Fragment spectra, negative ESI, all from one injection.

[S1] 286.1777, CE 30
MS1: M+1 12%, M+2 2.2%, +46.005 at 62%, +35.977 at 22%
[88.040,1000] = C3H6NO2- | [286.177,487] = precursor | [197.130,151] = C10H17N2O2- | [242.188,140] = C12H24N3O2-
Identity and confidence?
Likely formula C13H25N3O4 ([M-H]-, ion C13H24N3O4-). Likely class: Polypeptides. (p = 1.00). Elutes at 118 s.
Structure candidates for C13H25N3O4 [M-H]-, most likely first: Val-Val-Ala, CC(NC(=O)C(NC(=O)C(N)C(C)C)C(C)C)C(=O)O (46%) | something else (54%)

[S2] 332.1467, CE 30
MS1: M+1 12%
[297.109,1000] = C13H17N2O6- | [244.130,592] = C10H18N3O4- | [288.156,573] = C12H22N3O5- | [267.099,496] = C12H15N2O5- | [74.025,449] = C2H4NO2- | [139.088,303] = C7H11N2O- | [314.136,300] = C13H20N3O6- | [200.141,267] = C9H18N3O2- | [104.035,180] = C3H6NO3- | [227.105,164]
[205.099,160] | [253.120,146] = C12H17N2O4- | [223.109,143] = C11H15N2O3- | [117.067,128] = C4H9N2O2- | [284.125,126] = C12H18N3O5- | [113.036,120] = C4H5N2O2- | [235.110,120] | [169.098,109] = C8H13N2O2- | [252.136,96] = C12H18N3O3- | [240.137,87]
[118.051,77] = C4H8NO3- | [187.109,75] = C8H15N2O3-
Identity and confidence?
Likely formula C13H23N3O7 ([M-H]-, ion C13H22N3O7-). (p = 1.00). Elutes at 119 s.
Structure candidates for C13H23N3O7 [M-H]-, most likely first: Asp-Leu-Ser, CC(C)CC(NC(=O)C(N)CC(=O)O)C(=O)NC(CO)C(=O)O (10%) | Asp-Ile-Ser, CCC(C)C(NC(=O)C(N)CC(=O)O)C(=O)NC(CO)C(=O)O (6%) | something else (84%)

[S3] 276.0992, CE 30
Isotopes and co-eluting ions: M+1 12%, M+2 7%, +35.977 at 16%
[170.057,1000] = C6H8N3O3- | [276.099,280] = precursor | [153.031,140] = C6H5N2O3- | [113.072,124] = C5H9N2O- | [162.057,69] = C9H8NO2- | [233.131,57] | [152.047,56] = C6H6N3O2- | [96.009,45] = C4H2NO2- | [186.023,44] | [171.078,41] = C7H11N2O3-
Which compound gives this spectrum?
Likely formula C13H15N3O4 ([M-H]-, ion C13H14N3O4-). Likely class: Carboxylic acids and derivatives. (p = 0.88). Elutes at 120 s.
Structure candidates for C13H15N3O4 [M-H]-, most likely first: NC(=O)CC1NC(=O)C(Cc2ccc(O)cc2)NC1=O (in silico) (18%) | O=C1CNC(=O)C(Cc2ccc(O)cc2)NC(=O)CN1 (in silico) (3%) | something else (79%)

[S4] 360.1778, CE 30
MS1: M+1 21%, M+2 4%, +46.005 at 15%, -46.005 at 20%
[128.035,1000] = C5H6NO3- | [360.178,573] = precursor | [146.046,416] = C5H8NO4- | [272.162,415] = C12H22N3O4- | [231.135,351] = C10H19N2O4- | [187.109,257] = C8H15N2O3- | [169.098,150] = C8H13N2O2- | [102.056,129] = C4H8NO2- | [118.051,93] = C4H8NO3- | [316.152,74] = C13H22N3O6-
[316.191,56] | [223.108,56] = C11H15N2O3- | [213.126,55] | [186.125,43] = C8H16N3O2-
Which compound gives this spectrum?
Ion formula C15H26N3O7-; adduct and structure open. Likely class: Polypeptides. (p = 1.00). Elutes at 121 s.

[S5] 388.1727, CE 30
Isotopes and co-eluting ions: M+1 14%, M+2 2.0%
[128.035,1000] = C5H6NO3- | [146.046,479] = C5H8NO4- | [388.171,175] = precursor | [241.120,117] = C11H17N2O4- | [259.130,103] = C11H19N2O5- | [370.163,74] = C16H24N3O7- | [213.088,60] = C9H13N2O4- | [240.137,50] | [130.087,46] = C6H12NO2- | [239.067,44] = C10H11N2O5-
[145.098,44] = C6H13N2O2-
Identity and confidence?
Likely formula C16H27N3O8 ([M-H]-, ion C16H26N3O8-). (p = 0.99). Elutes at 121 s.

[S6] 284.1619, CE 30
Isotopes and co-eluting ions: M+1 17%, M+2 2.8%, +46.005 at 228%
[114.056,1000] = C5H8NO2- | [240.172,278] = C12H22N3O2- | [169.098,212] = C8H13N2O2- | [284.162,166] = precursor
Annotation?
Ion formula C13H22N3O4-; adduct and structure open. (p = 1.00). Elutes at 122 s.

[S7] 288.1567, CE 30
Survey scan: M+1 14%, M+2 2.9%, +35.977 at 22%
[244.130,1000] = C10H18N3O4- | [74.025,771] = C2H4NO2- | [200.141,689] = C9H18N3O2- | [288.157,307] = precursor | [169.098,220] = C8H13N2O2- | [143.119,130] = C7H15N2O- | [213.125,77] = C10H17N2O3- | [187.109,51] = C8H15N2O3-
What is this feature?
Ion formula C12H22N3O5-; adduct and structure open. (p = 1.00). Elutes at 122 s.

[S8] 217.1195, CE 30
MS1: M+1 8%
[187.109,1000] = C8H15N2O3- | [217.120,497] = precursor | [130.087,368] = C6H12NO2- | [143.119,178] = C7H15N2O- | [173.093,82] = C7H13N2O3-
Annotation?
Ion formula C9H17N2O4-; adduct and structure open. Likely class: Carboxylic acids and derivatives. May be an in-source fragment. (p = 1.00). Elutes at 123 s.

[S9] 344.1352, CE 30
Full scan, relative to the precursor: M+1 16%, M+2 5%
[164.072,1000] = C9H10NO2- | [89.024,154] = C3H5O3- | [228.172,96] | [147.046,81] = C9H7O2- | [59.014,81] = C2H3O2- | [71.014,58] = C3H3O2- | [119.035,55] = C4H7O4- | [114.020,42] = C4H4NO3-
Identity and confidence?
Ion formula C15H22NO8-; adduct and structure open. (p = 0.97). Elutes at 123 s.
Structure candidates for C15H23NO8 [M-H]-, most likely first: NC(Cc1ccccc1)C(=O)OC(O)C(O)C(O)C(O)C(O)CO (34%) | O=C(O)C(Cc1ccccc1)NC(O)C(O)C(O)C(O)C(O)CO (8%) | something else (58%)

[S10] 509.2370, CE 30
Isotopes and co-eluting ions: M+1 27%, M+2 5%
[509.237,1000] = precursor | [185.093,497] = C8H13N2O3- | [153.067,213] = C7H9N2O2- | [110.025,205] = C5H4NO2- | [88.040,144] = C3H6NO2- | [420.189,141] = C19H26N5O6- | [355.163,130] = C15H23N4O6- | [491.230,53] | [341.146,50] = C14H21N4O6- | [114.056,46] = C5H8NO2-
[350.185,39] | [311.175,37] | [242.115,25] = C10H16N3O4- | [226.945,22] | [212.105,22]
Which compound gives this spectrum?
Ion formula C22H33N6O8-; adduct and structure open. (p = 0.99). Elutes at 123 s.

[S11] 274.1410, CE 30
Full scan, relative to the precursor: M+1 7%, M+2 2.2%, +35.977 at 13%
[74.025,1000] = C2H4NO2- | [200.141,930] = C9H18N3O2- | [274.141,704] = precursor | [244.130,448] = C10H18N3O4- | [199.109,318] = C9H15N2O3- | [143.119,197] = C7H15N2O- | [169.098,147] = C8H13N2O2- | [256.130,76] = C11H18N3O4- | [140.071,67] = C7H10NO2- | [230.114,53] = C9H16N3O4-
[181.098,50] = C9H13N2O2- | [73.041,42] = C2H5N2O-
Annotation?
Ion formula C11H20N3O5-; adduct and structure open. Likely class: Carboxylic acids and derivatives. (p = 1.00). Elutes at 123 s.

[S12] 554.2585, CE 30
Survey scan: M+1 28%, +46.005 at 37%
[510.232,1000] = C21H32N7O8- | [554.254,130] = precursor | [298.152,124] | [224.104,85] = C10H14N3O3- | [228.100,80] = C10H10N7- | [242.114,73] = C10H16N3O4- | [396.191,67] | [524.249,67] = C22H34N7O8- | [241.131,66] = C10H17N4O3- | [210.089,57]
[153.067,51] = C7H9N2O2- | [483.130,47] | [285.121,47] = C11H17N4O5- | [170.094,46] = C7H12N3O2- | [435.199,41] = C19H27N6O6- | [171.078,41] = C7H11N2O3-
Identity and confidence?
Likely formula C23H37N7O9 ([M-H]-, ion C23H36N7O9-). Likely class: Polypeptides. (p = 0.95). Elutes at 123 s.

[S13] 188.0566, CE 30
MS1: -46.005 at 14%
[115.040,1000] = C5H7O3- | [188.057,618] = precursor | [86.061,530] = C4H8NO- | [170.082,367] | [110.061,269] = C6H8NO- | [71.050,258] = C4H7O- | [118.051,209] = C4H8NO3- | [144.103,201] | [97.030,99] = C5H5O2- | [141.869,97]
[143.900,63] | [72.046,59] = C3H6NO- | [159.894,59] | [144.959,50] | [126.056,47] = C6H8NO2- | [154.051,45] | [142.945,43] | [132.067,40] = C5H10NO3-
Identity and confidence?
Ion formula C7H10NO5-; adduct and structure open. (p = 0.96). Elutes at 124 s.

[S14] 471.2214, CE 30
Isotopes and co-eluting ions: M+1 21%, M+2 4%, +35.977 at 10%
[471.221,1000] = precursor | [286.141,608] = C12H20N3O5- | [427.195,468] = C17H27N6O7- | [110.025,339] = C5H4NO2- | [242.151,285] = C11H20N3O3- | [243.110,228] = C9H15N4O4- | [184.073,203] = C7H10N3O3- | [116.072,203] = C5H10NO2- | [299.136,177] = C12H19N4O5- | [241.131,135] = C10H17N4O3-
[127.051,109] = C5H7N2O2- | [145.062,107] = C5H9N2O3- | [201.099,65] = C7H13N4O3- | [379.072,55] | [202.083,53] = C7H12N3O4- | [242.119,52] = C15H16NO2- | [263.024,46] | [173.093,43] = C7H13N2O3- | [96.960,41] | [454.195,40] = C19H28N5O8-
[128.036,33] | [74.025,31] = C2H4NO2-
Identity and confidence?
Likely formula C19H32N6O8 ([M-H]-, ion C19H31N6O8-). (p = 0.97). Elutes at 124 s.
Structure candidates for C19H32N6O8 [M-H]-, most likely first: CC(C)C(NC(=O)CNC(=O)C1CC(O)CN1C(=O)CNC(=O)C(N)CCC(N)=O)C(=O)O (in silico) (14%) | something else (86%)

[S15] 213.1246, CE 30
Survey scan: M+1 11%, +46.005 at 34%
[213.125,1000] = precursor | [114.056,375] = C5H8NO2- | [68.051,143] = C4H6N- | [169.135,100] = C9H17N2O- | [98.061,79] = C5H8NO- | [70.066,68] = C4H8N- | [136.077,42] = C8H10NO- | [169.099,35] = C8H13N2O2- | [164.071,32] | [74.025,31] = C2H4NO2-
[183.079,25] | [141.103,25] = C7H13N2O- | [128.846,23] | [150.981,23] | [83.050,22] = C5H7O- | [99.020,22] = C3H3N2O2-
Which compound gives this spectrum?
Ion formula C10H17N2O3-; adduct and structure open. Likely class: Carboxylic acids and derivatives. (p = 1.00). Elutes at 124 s.

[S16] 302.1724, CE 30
[258.146,1000] = C11H20N3O4- | [74.025,835] = C2H4NO2- | [267.099,732] | [214.156,450] = C10H20N3O2- | [255.965,403] | [183.114,195] = C9H15N2O2- | [163.902,182] | [87.056,157] = C3H7N2O- | [223.109,151] = C11H15N2O3- | [179.119,112] = C10H15N2O-
[166.087,102] = C9H12NO2- | [164.910,97] | [187.109,90] = C8H15N2O3- | [186.125,77] = C8H16N3O2- | [284.126,74] | [169.098,65] = C8H13N2O2- | [302.175,60] = precursor | [240.173,54] = C12H22N3O2- | [194.083,43] = C10H12NO3- | [205.099,41] = C11H13N2O2-
[201.125,40] = C9H17N2O3-
Best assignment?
Likely formula C13H25N3O5 ([M-H]-, ion C13H24N3O5-). (p = 0.98). Elutes at 124 s.
Structure candidates for C13H25N3O5 [M-H]-, most likely first: Ala-Ile-Thr, CCC(C)C(NC(=O)C(C)N)C(=O)NC(C(=O)O)C(C)O (10%) | Ala-Leu-Thr, CC(C)CC(NC(=O)C(C)N)C(=O)NC(C(=O)O)C(C)O (4%) | something else (86%)

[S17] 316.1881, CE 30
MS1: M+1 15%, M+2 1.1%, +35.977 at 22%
[286.177,1000] = C13H24N3O4- | [254.187,583] = C13H24N3O2- | [74.025,577] = C2H4NO2- | [316.188,342] = precursor | [242.188,295] = C12H24N3O2- | [104.035,257] = C3H6NO3- | [211.145,248] = C11H19N2O2- | [128.035,185] = C5H6NO3- | [187.109,158] = C8H15N2O3- | [115.088,122] = C5H11N2O-
[272.161,105] = C12H22N3O4- | [229.156,94] = C11H21N2O3- | [146.046,85] = C5H8NO4- | [200.141,65] = C9H18N3O2- | [223.109,64] = C11H15N2O3- | [102.056,63] = C4H8NO2- | [169.098,60] = C8H13N2O2- | [272.198,54] = C13H26N3O3-
Which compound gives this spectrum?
Likely formula C14H27N3O5 ([M-H]-, ion C14H26N3O5-). (p = 0.99). Elutes at 124 s.

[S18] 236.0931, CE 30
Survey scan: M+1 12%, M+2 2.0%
[164.072,1000] = C9H10NO2- | [147.045,213] = C9H7O2- | [101.941,66] | [145.931,47] | [72.009,42] = C2H2NO2-
Best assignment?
Likely formula C12H15NO4 ([M-H]-, ion C12H14NO4-). Likely class: Carboxylic acids and derivatives. (p = 0.99). Elutes at 124 s.
Structure candidates for C12H15NO4 [M-H]-, most likely first: 2-(2-carboxyethylamino)-3-phenylpropanoic acid, O=C(O)CCNC(Cc1ccccc1)C(=O)O (in silico) (14%) | 3-[(2S)-2-amino-3-phenylpropanoyl]oxypropanoic acid, NC(Cc1ccccc1)C(=O)OCCC(=O)O (5%) | 3-hydroxypropionyl phenylalanine, O=C(CCO)NC(Cc1ccccc1)C(=O)O (4%) | something else (77%)

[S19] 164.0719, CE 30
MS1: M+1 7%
[147.045,1000] = C9H7O2- | [164.072,941] = precursor | [72.009,300] = C2H2NO2- | [103.055,101] = C8H7- | [91.055,41] = C7H7-
Identity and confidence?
Ion formula C9H10NO2-; adduct and structure open. Likely class: Carboxylic acids and derivatives. (p = 1.00). Elutes at 126 s.

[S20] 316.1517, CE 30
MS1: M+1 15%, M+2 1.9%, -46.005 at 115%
[128.035,1000] = C5H6NO3- | [187.109,786] = C8H15N2O3- | [316.151,689] = precursor | [272.162,540] = C12H22N3O4- | [146.046,399] = C5H8NO4- | [74.025,395] = C2H4NO2- | [169.098,344] = C8H13N2O2- | [102.056,327] = C4H8NO2- | [286.177,295] | [223.109,290] = C11H15N2O3-
[254.187,172] | [186.125,127] = C8H16N3O2- | [242.188,115] | [228.172,110] = C11H22N3O2- | [104.035,80] = C3H6NO3- | [84.046,76] = C4H6NO- | [211.145,74] = C11H19N2O2- | [171.150,62] = C9H19N2O- | [168.962,48] | [270.009,46]
[288.020,42] | [200.141,42] = C9H18N3O2-
What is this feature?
Ion formula C13H22N3O6-; adduct and structure open. (p = 1.00). Elutes at 126 s.

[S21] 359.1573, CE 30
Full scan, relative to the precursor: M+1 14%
[267.099,1000] = C12H15N2O5- | [223.109,186] = C11H15N2O3- | [166.087,109] = C9H12NO2- | [341.146,105] = C14H21N4O6- | [179.119,102] = C10H15N2O- | [73.041,95] = C2H5N2O- | [74.025,91] = C2H4NO2- | [169.098,77] = C8H13N2O2- | [187.109,60] = C8H15N2O3- | [154.015,52] = C6H4NO4-
[194.083,50] = C10H12NO3- | [205.098,45] = C11H13N2O2-
Annotation?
Likely formula C14H24N4O7 ([M-H]-, ion C14H23N4O7-). Likely class: Polypeptides. (p = 0.99). Elutes at 126 s.

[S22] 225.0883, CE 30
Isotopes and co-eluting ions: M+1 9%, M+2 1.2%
[225.088,1000] = precursor | [181.098,688] = C9H13N2O2- | [165.067,244] = C8H9N2O2- | [153.067,233] = C7H9N2O2- | [71.014,132] = C3H3O2- | [59.014,107] = C2H3O2- | [207.078,86] = C10H11N2O3- | [113.072,77] = C5H9N2O- | [152.059,76] = C7H8N2O2-• | [89.024,65] = C3H5O3-
[112.040,51] = C5H6NO2- | [123.056,41] = C6H7N2O- | [67.019,39] = C4H3O-
Best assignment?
Ion formula C10H13N2O4-; adduct and structure open. Likely class: Carboxylic acids and derivatives. (p = 1.00). Elutes at 126 s.

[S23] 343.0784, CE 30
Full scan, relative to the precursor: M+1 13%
[191.020,1000] = C6H7O7- | [111.009,704] = C5H3O3- | [254.976,140] | [129.019,119] = C5H5O4- | [173.009,108] = C6H5O6- | [85.030,90] = C4H5O2- | [114.020,58] = C4H4NO3- | [87.009,56] = C3H3O3- | [106.923,41] | [191.043,40]
Identity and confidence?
Formula C13H16N2O9 ([M-H]-), rings plus double bonds: 7. No structure assigned. Elutes at 128 s.

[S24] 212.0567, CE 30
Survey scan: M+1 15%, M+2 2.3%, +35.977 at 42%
[152.035,1000] = C7H6NO3- | [108.046,236] = C6H6NO- | [212.056,79] = precursor
Identity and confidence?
Ion formula C9H10NO5-; adduct and structure open. (p = 0.99). Elutes at 131 s.

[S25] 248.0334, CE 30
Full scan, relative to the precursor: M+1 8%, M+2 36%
[152.035,1000] = C7H6NO3- | [212.056,757] = C9H10NO5- | [149.061,74] = C9H9O2- | [212.079,72] | [235.187,55]
What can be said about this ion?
Ion formula C9H11ClNO5-; adduct and structure open. (p = 1.00). Elutes at 132 s.

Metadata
Sample origin: Lacticaseibacillus casei
Acquired on: Thermo Orbitrap Exploris 120
Material: bacterial cells
Method: negative ion mode, reversed phase
Treatment: hydrogen peroxide oxidative stress
Genotype: evolved strain
Time: 2 hours
Dose: 1.5 mM
Medium: MRS
Project: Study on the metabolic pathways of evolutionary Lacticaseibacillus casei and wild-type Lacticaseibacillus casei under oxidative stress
